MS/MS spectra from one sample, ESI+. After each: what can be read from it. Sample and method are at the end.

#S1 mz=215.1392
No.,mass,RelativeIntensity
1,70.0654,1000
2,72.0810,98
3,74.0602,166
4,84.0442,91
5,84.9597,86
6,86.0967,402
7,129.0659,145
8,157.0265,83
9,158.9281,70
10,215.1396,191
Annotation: C10H19N2O3+; most likely C10H18N2O3 as [M+H]+. No structure assigned. Likely class: Carboxylic acids and derivatives. Estimated probability 0.91. Retention 0.7 min.
Peaks:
  m/z 215.1396 C10H19N2O3+ (precursor)
  m/z 129.0659 C5H9N2O2+ loss of C5H10O
  m/z 86.0967 C5H12N+
  m/z 84.0442 C4H6NO+
  m/z 74.0602 C3H8NO+
  m/z 72.0810 C4H10N+
  m/z 70.0654 C4H8N+

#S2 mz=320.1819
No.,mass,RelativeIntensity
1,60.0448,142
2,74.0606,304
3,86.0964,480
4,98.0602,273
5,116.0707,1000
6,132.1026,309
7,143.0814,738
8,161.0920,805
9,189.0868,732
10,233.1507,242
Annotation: C13H26N3O6+; most likely C13H25N3O6 as [M+H]+. No structure assigned. Likely class: Carboxylic acids and derivatives. Estimated probability 0.98. Retention 0.7 min.
Peaks:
  m/z 189.0868 C7H13N2O4+
  m/z 161.0920 C6H13N2O3+
  m/z 143.0814 C6H11N2O2+
  m/z 132.1026 C6H14NO2+
  m/z 116.0707 C5H10NO2+
  m/z 98.0602 C5H8NO+
  m/z 86.0964 C5H12N+
  m/z 74.0606 C3H8NO+
  m/z 60.0448 C2H6NO+
Ranked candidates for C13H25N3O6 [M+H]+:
  Ser-Thr-Ile, CCC(C)C(NC(=O)C(NC(=O)C(N)CO)C(C)O)C(=O)O (0.11)
  Ser-Thr-Leu, CC(C)CC(NC(=O)C(NC(=O)C(N)CO)C(C)O)C(=O)O (0.10)
  something else (0.79)

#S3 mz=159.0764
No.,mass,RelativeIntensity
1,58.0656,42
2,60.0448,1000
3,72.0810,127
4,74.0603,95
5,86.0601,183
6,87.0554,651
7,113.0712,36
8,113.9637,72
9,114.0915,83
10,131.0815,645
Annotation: Ion formula C6H11N2O3+; adduct and structure open. Likely class: Carboxylic acids and derivatives. Estimated probability 0.99. Retention 0.8 min.
Peaks:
  m/z 131.0815 C5H11N2O2+ loss of CO
  m/z 87.0554 C3H7N2O+ loss of C3H4O2
  m/z 86.0601 C4H8NO+ loss of C2H3NO2
  m/z 74.0603 C3H8NO+ loss of C3H3NO2
  m/z 72.0810 C4H10N+ loss of C2HNO3
  m/z 60.0448 C2H6NO+ loss of C4H5NO2
  m/z 58.0656 C3H8N+

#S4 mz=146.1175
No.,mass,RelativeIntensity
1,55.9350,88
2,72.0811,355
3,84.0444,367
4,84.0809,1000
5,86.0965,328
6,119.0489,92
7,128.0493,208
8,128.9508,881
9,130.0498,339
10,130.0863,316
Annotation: Ion formula C7H16NO2+; adduct and structure open. Likely class: Carboxylic acids and derivatives. Estimated probability 1.00. Retention 0.8 min.
Peaks:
  m/z 130.0863 C6H12NO2+ loss of CH4
  m/z 86.0965 C5H12N+ loss of C2H4O2
  m/z 84.0809 C5H10N+ loss of C2H6O2
  m/z 84.0444 C4H6NO+ loss of C3H10O
  m/z 72.0811 C4H10N+ loss of C3H6O2

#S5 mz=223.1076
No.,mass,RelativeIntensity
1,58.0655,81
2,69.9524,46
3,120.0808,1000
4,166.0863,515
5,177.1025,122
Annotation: Glycyl-phenylalanine, NCC(=O)NC(Cc1ccccc1)C(=O)O or a close isomer (C11H14N2O3, [M+H]+). Likely class: Carboxylic acids and derivatives. Estimated probability 0.93. Retention 0.8 min.
Peaks:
  m/z 177.1025 C10H13N2O+ loss of CH2O2
  m/z 166.0863 C9H12NO2+ loss of C2H3NO
  m/z 120.0808 C8H10N+
  m/z 58.0655 C3H8N+
Ranked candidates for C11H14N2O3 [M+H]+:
  Glycyl-phenylalanine, NCC(=O)NC(Cc1ccccc1)C(=O)O (0.93)
  something else (0.07)

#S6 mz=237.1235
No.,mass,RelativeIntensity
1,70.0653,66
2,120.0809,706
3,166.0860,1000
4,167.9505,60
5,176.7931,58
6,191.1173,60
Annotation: C12H17N2O3+; most likely C12H16N2O3 as [M+H]+. No structure assigned. Likely class: Carboxylic acids and derivatives. Estimated probability 0.99. Retention 0.9 min.
Peaks:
  m/z 191.1173 C11H15N2O+ loss of CH2O2
  m/z 166.0860 C9H12NO2+ loss of C3H5NO
  m/z 120.0809 C8H10N+
  m/z 70.0653 C4H8N+
Ranked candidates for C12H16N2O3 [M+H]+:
  Ala-phe, CC(N)C(=O)NC(Cc1ccccc1)C(=O)O (0.30)
  something else (0.70)

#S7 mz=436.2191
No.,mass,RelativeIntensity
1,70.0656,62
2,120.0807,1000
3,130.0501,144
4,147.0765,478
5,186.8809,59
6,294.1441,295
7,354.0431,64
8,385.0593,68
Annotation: C20H30N5O6+; most likely C20H29N5O6 as [M+H]+. No structure assigned. Likely class: Polypeptides. Estimated probability 0.99. Retention 0.9 min.
Peaks:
  m/z 294.1441 C14H20N3O4+
  m/z 147.0765 C5H11N2O3+
  m/z 130.0501 C5H8NO3+
  m/z 120.0807 C8H10N+
  m/z 70.0656 C4H8N+
Ranked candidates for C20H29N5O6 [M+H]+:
  CC(N)C(=O)NC(C)C(=O)NC(Cc1ccccc1)C(=O)NC(CCC(N)=O)C(=O)O (in silico) (0.14)
  something else (0.86)

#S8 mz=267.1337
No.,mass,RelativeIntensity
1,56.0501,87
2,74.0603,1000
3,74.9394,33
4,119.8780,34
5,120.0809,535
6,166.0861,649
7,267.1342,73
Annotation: H-Thr-Phe-OH, CC(O)C(N)C(=O)NC(Cc1ccccc1)C(=O)O or a close isomer (C13H18N2O4, [M+H]+). Likely class: Carboxylic acids and derivatives. Estimated probability 0.93. Retention 0.9 min.
Peaks:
  m/z 267.1342 C13H19N2O4+ (precursor)
  m/z 166.0861 C9H12NO2+
  m/z 120.0809 C8H10N+
  m/z 74.0603 C3H8NO+
  m/z 56.0501 C3H6N+
Ranked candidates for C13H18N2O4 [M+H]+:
  H-Thr-Phe-OH, CC(O)C(N)C(=O)NC(Cc1ccccc1)C(=O)O (0.93)
  something else (0.07)

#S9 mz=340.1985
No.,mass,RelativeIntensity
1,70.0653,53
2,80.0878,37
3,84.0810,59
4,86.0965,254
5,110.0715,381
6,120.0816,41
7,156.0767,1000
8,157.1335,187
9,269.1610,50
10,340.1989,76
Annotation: C15H26N5O4+; most likely C15H25N5O4 as [M+H]+. No structure assigned. Likely class: Polypeptides. Estimated probability 0.97. Retention 1.0 min.
Peaks:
  m/z 340.1989 C15H26N5O4+ (precursor)
  m/z 269.1610 C12H21N4O3+ loss of C3H5NO
  m/z 157.1335 C8H17N2O+
  m/z 156.0767 C6H10N3O2+
  m/z 120.0816 C8H10N+
  m/z 110.0715 C5H8N3+
  m/z 86.0965 C5H12N+
  m/z 84.0810 C5H10N+
  m/z 70.0653 C4H8N+
Ranked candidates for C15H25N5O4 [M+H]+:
  CCC(C)C(NC(=O)C(C)N)C(=O)NC(Cc1cnc[nH]1)C(=O)O (0.46)
  CC(C)CC(NC(=O)C(C)N)C(=O)NC(Cc1cnc[nH]1)C(=O)O (0.05)
  something else (0.49)

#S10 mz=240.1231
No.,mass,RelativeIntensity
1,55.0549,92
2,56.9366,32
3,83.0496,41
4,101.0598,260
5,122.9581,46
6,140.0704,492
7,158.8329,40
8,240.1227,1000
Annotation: Ion formula C12H18NO4+; adduct and structure open. Estimated probability 0.99. Retention 1.1 min.
Peaks:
  m/z 240.1227 C12H18NO4+ (precursor)
  m/z 140.0704 C7H10NO2+
  m/z 101.0598 C5H9O2+
  m/z 83.0496 C5H7O+
  m/z 55.0549 C4H7+
Ranked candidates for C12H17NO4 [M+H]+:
  CCc1c(O)c(=O)ccn1CCCCC(=O)O (in silico) (0.17)
  something else (0.83)

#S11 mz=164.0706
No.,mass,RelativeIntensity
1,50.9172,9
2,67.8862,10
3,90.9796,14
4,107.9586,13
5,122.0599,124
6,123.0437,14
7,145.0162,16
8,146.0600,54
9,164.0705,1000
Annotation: Ion formula C9H10NO2+; adduct and structure open. Estimated probability 0.99. Retention 1.1 min.
Peaks:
  m/z 164.0705 C9H10NO2+ (precursor)
  m/z 146.0600 C9H8NO+ loss of H2O
  m/z 123.0437 C7H7O2+ loss of C2H3N
  m/z 122.0599 C7H8NO+ loss of C2H2O
Ranked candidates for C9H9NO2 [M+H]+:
  4-Acetamidobenzaldehyde, CC(=O)Nc1ccc(C=O)cc1 (0.10)
  7-Hydroxy-3,4-dihydrocarbostyril, O=C1CCc2ccc(O)cc2N1 (0.04)
  something else (0.86)

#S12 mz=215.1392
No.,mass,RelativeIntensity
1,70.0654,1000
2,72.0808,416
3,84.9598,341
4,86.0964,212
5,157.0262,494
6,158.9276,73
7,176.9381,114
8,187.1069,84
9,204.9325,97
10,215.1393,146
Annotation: C10H19N2O3+; most likely C10H18N2O3 as [M+H]+. No structure assigned. Likely class: Carboxylic acids and derivatives. Estimated probability 0.95. Retention 1.1 min.
Peaks:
  m/z 215.1393 C10H19N2O3+ (precursor)
  m/z 187.1069 C8H15N2O3+ loss of C2H4
  m/z 86.0964 C5H12N+
  m/z 72.0808 C4H10N+
  m/z 70.0654 C4H8N+
Ranked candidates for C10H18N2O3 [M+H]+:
  H-Pro-Val-OH, CC(C)C(NC(=O)C1CCCN1)C(=O)O (0.25)
  something else (0.75)

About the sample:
Sample origin: Rattus
Instrument: Q Exactive
Preparation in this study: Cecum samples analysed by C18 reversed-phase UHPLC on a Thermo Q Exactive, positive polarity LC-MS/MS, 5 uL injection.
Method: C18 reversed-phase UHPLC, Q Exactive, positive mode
Material: cecum
Title: SEED - Rat Cecum
